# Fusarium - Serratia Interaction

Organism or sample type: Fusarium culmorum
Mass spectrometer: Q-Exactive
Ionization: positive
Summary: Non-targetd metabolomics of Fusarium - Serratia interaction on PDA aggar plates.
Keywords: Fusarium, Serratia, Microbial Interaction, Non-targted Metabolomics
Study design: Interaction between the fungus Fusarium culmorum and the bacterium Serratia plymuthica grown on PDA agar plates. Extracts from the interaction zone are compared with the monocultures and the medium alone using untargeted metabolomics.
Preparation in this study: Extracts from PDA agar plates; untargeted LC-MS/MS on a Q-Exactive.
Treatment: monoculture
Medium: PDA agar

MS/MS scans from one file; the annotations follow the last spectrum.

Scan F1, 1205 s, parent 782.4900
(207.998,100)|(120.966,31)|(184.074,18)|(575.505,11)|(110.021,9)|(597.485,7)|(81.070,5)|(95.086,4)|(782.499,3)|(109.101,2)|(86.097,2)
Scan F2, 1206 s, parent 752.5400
(563.504,100) <C36H67O4+>|(95.086,17) <C7H11+>|(81.070,12) <C6H9+>|(109.101,10) <C8H13+>|(83.086,10) <C6H11+>|(184.073,7)|(313.273,6) <C19H37O3+>|(97.101,6) <C7H13+>|(123.117,5) <C9H15+>|(85.101,4) <C6H13+>|(135.117,4) <C10H15+>|(121.101,4)|(93.070,2)|(239.237,2)
Scan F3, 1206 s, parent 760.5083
(575.504,100) <C37H67O4+>|(184.073,25) <C5H15NO4P+>|(95.086,22) <C7H11+>|(81.070,21) <C6H9+>|(109.101,11) <C8H13+>|(123.117,8) <C9H15+>|(83.086,7) <C6H11+>|(85.101,6) <C6H13+>|(313.273,5) <C19H37O3+>|(350.269,5) <C21H36NO3+>|(93.070,4) <C7H9+>|(97.101,4) <C7H13+>|(79.054,4)|(263.238,3)|(121.101,3)|(239.237,3)|(107.086,3)|(133.101,3)|(137.133,3)|(337.274,2)|(135.117,2)|(86.097,2)

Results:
F1 (782.4900): No confident match or formula.
F2 (752.5400): Fragments are those of a phosphatidylglycerol (or its isomer BMP). Mass fits PG 33:1, C39H75O10P, as [M+NH4]+.
F3 (760.5083): C40H75NO10P+; most likely C40H74NO10P as [M+H]+. No structure assigned. Likely class: Glycerophospholipids. Estimated probability 1.00.
